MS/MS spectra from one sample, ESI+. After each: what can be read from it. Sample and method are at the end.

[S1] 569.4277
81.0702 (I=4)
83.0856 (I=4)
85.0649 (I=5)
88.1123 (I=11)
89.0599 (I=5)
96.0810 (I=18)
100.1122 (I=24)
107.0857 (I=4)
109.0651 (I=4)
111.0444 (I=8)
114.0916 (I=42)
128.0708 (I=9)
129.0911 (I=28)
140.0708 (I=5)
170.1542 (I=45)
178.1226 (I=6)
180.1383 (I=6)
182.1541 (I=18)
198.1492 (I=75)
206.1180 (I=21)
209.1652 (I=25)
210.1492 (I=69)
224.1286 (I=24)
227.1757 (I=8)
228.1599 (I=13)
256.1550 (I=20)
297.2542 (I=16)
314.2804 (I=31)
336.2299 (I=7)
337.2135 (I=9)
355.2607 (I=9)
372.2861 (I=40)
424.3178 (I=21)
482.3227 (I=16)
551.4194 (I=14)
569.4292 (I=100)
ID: Likely formula C30H56N4O6 ([M+H]+, ion C30H57N4O6+). Likely class: Fatty Acyls. Confidence 0.99. Eluted at 7.2 min.
Fragment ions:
  81.0702 C6H9+
  83.0856 C6H11+
  85.0649 C5H9O+
  88.1123 C5H14N+
  96.0810 C6H10N+
  100.1122 C6H14N+
  107.0857 C8H11+
  109.0651 C7H9O+
  111.0444 C6H7O2+
  114.0916 C6H12NO+
  128.0708 C6H10NO2+
  129.0911 C7H13O2+
  140.0708 C7H10NO2+
  170.1542 C10H20NO+
  178.1226 C11H16NO+
  180.1383 C11H18NO+
  182.1541 C11H20NO+
  198.1492 C11H20NO2+
  206.1180 C12H16NO2+
  209.1652 C12H21N2O+
  210.1492 C12H20NO2+
  224.1286 C12H18NO3+
  227.1757 C12H23N2O2+
  228.1599 C12H22NO3+
  256.1550 C13H22NO4+
  297.2542 C17H33N2O2+
  314.2804 C17H36N3O2+
  337.2135 C18H29N2O4+
  372.2861 C19H38N3O4+
  424.3178 C23H42N3O4+
  482.3227 C25H44N3O6+ (C5H13N lost)
  569.4292 precursor

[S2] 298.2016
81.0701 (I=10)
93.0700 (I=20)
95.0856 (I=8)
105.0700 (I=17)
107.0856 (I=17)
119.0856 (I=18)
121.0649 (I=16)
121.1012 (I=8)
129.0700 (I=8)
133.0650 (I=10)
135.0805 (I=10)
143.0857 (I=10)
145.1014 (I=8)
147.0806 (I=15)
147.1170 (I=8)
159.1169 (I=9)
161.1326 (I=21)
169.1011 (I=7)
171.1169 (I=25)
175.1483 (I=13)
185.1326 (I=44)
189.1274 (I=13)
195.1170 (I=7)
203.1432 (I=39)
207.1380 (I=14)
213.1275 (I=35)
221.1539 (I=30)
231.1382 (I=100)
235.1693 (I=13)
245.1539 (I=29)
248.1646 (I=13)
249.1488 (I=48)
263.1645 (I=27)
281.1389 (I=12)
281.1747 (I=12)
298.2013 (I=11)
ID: Level 3: related to the [M+NH4]+ ion of Isolactarorufin, CC1(C)CC2C(C1)C(C)(O)C13CC1(COC3=O)C2O, with +CH2 (+14.0157 Da). 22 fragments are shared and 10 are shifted. So [M+NH4]+ of C16H24O4. The formula is firmer than the structure. Eluted at 7.3 min.
Fragment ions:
  81.0701 C6H9+
  93.0700 C7H9+
  95.0856 C7H11+
  105.0700 C8H9+
  107.0856 C8H11+
  119.0856 C9H11+
  121.0649 C8H9O+
  129.0700 C10H9+
  133.0650 C9H9O+
  135.0805 C9H11O+
  143.0857 C11H11+
  147.0806 C10H11O+
  147.1170 C11H15+
  159.1169 C12H15+
  161.1326 C12H17+
  171.1169 C13H15+
  175.1483 C13H19+
  185.1326 C14H17+
  189.1274 C13H17O+
  203.1432 C14H19O+ (C2H9NO3 lost)
  213.1275 C15H17O+ (CH11NO3 lost)
  221.1539 C14H21O2+ (C2H7NO2 lost)
  231.1382 C15H19O2+ (CH9NO2 lost)
  235.1693 C15H23O2+ (CH5NO2 lost)
  245.1539 C16H21O2+ (2 H2O + NH3 lost)
  249.1488 C15H21O3+ (CH7NO lost)
  263.1645 C16H23O3+ (H2O + NH3 lost)
  281.1747 C16H25O4+ (NH3 lost)
  298.2013 precursor

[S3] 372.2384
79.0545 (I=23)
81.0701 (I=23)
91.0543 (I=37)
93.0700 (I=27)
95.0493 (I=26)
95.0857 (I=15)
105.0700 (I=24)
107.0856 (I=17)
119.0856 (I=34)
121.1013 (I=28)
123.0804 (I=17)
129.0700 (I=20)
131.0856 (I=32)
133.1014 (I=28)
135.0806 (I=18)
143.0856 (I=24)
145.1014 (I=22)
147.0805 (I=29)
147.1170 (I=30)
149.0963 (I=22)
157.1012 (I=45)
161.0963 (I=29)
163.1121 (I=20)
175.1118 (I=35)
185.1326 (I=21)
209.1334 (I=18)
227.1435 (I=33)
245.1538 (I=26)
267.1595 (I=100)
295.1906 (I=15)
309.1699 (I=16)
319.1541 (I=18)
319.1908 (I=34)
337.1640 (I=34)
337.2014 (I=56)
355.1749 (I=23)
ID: Likely formula C19H30O6 ([M+NH4]+, ion C19H34NO6+). Confidence 0.98. Eluted at 7.1 min.
Fragment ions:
  79.0545 C6H7+
  81.0701 C6H9+
  91.0543 C7H7+
  93.0700 C7H9+
  95.0493 C6H7O+
  95.0857 C7H11+
  105.0700 C8H9+
  107.0856 C8H11+
  119.0856 C9H11+
  123.0804 C8H11O+
  129.0700 C10H9+
  131.0856 C10H11+
  135.0806 C9H11O+
  143.0856 C11H11+
  147.0805 C10H11O+
  147.1170 C11H15+
  149.0963 C10H13O+
  157.1012 C12H13+
  161.0963 C11H13O+
  163.1121 C11H15O+
  175.1118 C12H15O+
  185.1326 C14H17+
  209.1334 C16H17+
  227.1435 C16H19O+
  245.1538 C16H21O2+
  267.1595 C15H23O4+
  295.1906 C17H27O4+ (C2H7NO2 lost)
  309.1699 C17H25O5+ (C2H9NO lost)
  319.1908 C19H27O4+ (2 H2O + NH3 lost)
  337.2014 C19H29O5+ (H2O + NH3 lost)

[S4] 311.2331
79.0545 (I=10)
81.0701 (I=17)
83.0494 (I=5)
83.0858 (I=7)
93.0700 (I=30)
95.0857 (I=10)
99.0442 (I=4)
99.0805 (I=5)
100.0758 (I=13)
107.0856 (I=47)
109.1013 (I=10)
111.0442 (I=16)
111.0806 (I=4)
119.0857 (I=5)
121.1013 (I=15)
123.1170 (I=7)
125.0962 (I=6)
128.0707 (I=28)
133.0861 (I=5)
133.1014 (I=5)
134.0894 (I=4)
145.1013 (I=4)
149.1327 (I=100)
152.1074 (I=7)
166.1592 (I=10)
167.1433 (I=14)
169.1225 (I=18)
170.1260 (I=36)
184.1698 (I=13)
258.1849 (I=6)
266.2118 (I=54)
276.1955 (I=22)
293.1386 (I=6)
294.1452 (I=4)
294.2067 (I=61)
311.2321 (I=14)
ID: Tentative composition C17H31N2O3+. Confidence 0.84. Eluted at 6.5 min.
Fragment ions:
  79.0545 C6H7+
  81.0701 C6H9+
  83.0494 C5H7O+
  83.0858 C6H11+
  93.0700 C7H9+
  95.0857 C7H11+
  99.0442 C5H7O2+
  99.0805 C6H11O+
  100.0758 C5H10NO+
  107.0856 C8H11+
  109.1013 C8H13+
  111.0442 C6H7O2+
  111.0806 C7H11O+
  119.0857 C9H11+
  123.1170 C9H15+
  125.0962 C8H13O+
  128.0707 C6H10NO2+
  149.1327 C11H17+
  152.1074 C9H14NO+
  166.1592 C11H20N+
  167.1433 C11H19O+
  169.1225 C10H17O2+
  184.1698 C11H22NO+
  258.1849 C17H24NO+ (2 H2O + NH3 lost)
  266.2118 C16H28NO2+ (CH3NO lost)
  276.1955 C17H26NO2+ (H2O + NH3 lost)
  294.2067 C17H28NO3+ (NH3 lost)
  311.2321 precursor

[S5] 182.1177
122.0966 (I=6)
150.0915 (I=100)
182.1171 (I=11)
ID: Likely formula C10H15NO2 ([M+H]+, ion C10H16NO2+). Confidence 0.93. Eluted at 6.9 min.
Fragment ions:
  122.0966 C8H12N+ (C2H4O2 lost)
  150.0915 C9H12NO+ (CH4O lost)
  182.1171 precursor

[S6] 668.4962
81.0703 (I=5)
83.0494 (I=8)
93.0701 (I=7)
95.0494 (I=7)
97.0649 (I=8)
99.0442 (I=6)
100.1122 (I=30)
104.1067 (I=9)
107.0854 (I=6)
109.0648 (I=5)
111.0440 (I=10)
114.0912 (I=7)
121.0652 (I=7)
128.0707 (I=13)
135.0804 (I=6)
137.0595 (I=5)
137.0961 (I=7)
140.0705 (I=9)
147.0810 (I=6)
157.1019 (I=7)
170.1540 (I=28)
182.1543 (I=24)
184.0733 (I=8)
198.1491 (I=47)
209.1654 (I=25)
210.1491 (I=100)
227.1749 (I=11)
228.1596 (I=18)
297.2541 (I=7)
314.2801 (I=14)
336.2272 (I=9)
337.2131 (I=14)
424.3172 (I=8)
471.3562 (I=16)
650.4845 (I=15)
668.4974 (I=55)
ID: Likely formula C35H65N5O7 ([M+H]+, ion C35H66N5O7+). Likely class: Fatty Acyls. Confidence 0.92. Eluted at 6.5 min.
Fragment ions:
  81.0703 C6H9+
  83.0494 C5H7O+
  93.0701 C7H9+
  95.0494 C6H7O+
  97.0649 C6H9O+
  99.0442 C5H7O2+
  100.1122 C6H14N+
  104.1067 C5H14NO+
  107.0854 C8H11+
  109.0648 C7H9O+
  111.0440 C6H7O2+
  114.0912 C6H12NO+
  121.0652 C8H9O+
  128.0707 C6H10NO2+
  135.0804 C9H11O+
  137.0595 C8H9O2+
  137.0961 C9H13O+
  140.0705 C7H10NO2+
  147.0810 C10H11O+
  157.1019 C12H13+
  170.1540 C10H20NO+
  182.1543 C11H20NO+
  198.1491 C11H20NO2+
  209.1654 C12H21N2O+
  210.1491 C12H20NO2+
  227.1749 C12H23N2O2+
  228.1596 C12H22NO3+
  297.2541 C17H33N2O2+
  314.2801 C17H36N3O2+
  337.2131 C18H29N2O4+
  424.3172 C23H42N3O4+
  650.4845 C35H64N5O6+ (H2O lost)
  668.4974 precursor

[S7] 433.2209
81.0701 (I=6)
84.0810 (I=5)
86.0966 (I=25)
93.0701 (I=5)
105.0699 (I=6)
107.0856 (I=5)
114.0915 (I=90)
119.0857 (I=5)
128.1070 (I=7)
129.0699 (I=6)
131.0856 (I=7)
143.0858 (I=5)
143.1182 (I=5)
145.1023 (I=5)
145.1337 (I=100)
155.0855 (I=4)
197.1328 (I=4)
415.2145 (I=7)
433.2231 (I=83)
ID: Ion C23H28F3N4O+; neutral C23H27F3N4O, RDBE 11; structure open. Eluted at 6.9 min.
Fragment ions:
  81.0701 C6H9+
  84.0810 C5H10N+
  86.0966 C5H12N+
  93.0701 C7H9+
  105.0699 C8H9+
  107.0856 C8H11+
  114.0915 C6H12NO+
  119.0857 C9H11+
  128.1070 C7H14NO+
  129.0699 C10H9+
  131.0856 C10H11+
  143.0858 C11H11+
  143.1182 C7H15N2O+
  145.1337 C7H17N2O+
  155.0855 C12H11+
  197.1328 C15H17+
  433.2231 precursor

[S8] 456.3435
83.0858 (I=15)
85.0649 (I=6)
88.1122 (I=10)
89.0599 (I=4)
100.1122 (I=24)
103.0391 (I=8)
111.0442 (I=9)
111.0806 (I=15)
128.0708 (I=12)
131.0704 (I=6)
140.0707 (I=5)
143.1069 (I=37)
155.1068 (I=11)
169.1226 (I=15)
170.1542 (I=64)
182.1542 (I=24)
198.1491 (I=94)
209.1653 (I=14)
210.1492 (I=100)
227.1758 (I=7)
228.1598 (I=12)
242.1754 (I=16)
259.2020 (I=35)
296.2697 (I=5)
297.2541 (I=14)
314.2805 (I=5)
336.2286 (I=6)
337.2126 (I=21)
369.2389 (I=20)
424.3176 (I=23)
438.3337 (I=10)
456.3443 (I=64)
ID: Likely formula C24H45N3O5 ([M+H]+, ion C24H46N3O5+). Confidence 0.97. Eluted at 7.1 min.
Fragment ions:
  83.0858 C6H11+
  85.0649 C5H9O+
  88.1122 C5H14N+
  100.1122 C6H14N+
  103.0391 C4H7O3+
  111.0442 C6H7O2+
  111.0806 C7H11O+
  128.0708 C6H10NO2+
  131.0704 C6H11O3+
  140.0707 C7H10NO2+
  143.1069 C8H15O2+
  155.1068 C9H15O2+
  169.1226 C10H17O2+
  170.1542 C10H20NO+
  182.1542 C11H20NO+
  198.1491 C11H20NO2+
  209.1653 C12H21N2O+
  210.1492 C12H20NO2+
  227.1758 C12H23N2O2+
  228.1598 C12H22NO3+
  242.1754 C13H24NO3+
  259.2020 C13H27N2O3+
  296.2697 C17H34N3O+
  297.2541 C17H33N2O2+
  314.2805 C17H36N3O2+
  369.2389 C19H33N2O5+ (C5H13N lost)
  424.3176 C23H42N3O4+ (CH4O lost)
  438.3337 C24H44N3O4+ (H2O lost)
  456.3443 precursor

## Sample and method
Source given for the study: Ocean Environmental Samples
Mass spectrometer: Q Exactive
Method: Q Exactive
Data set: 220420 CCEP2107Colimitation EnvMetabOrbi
Keywords: Ocean
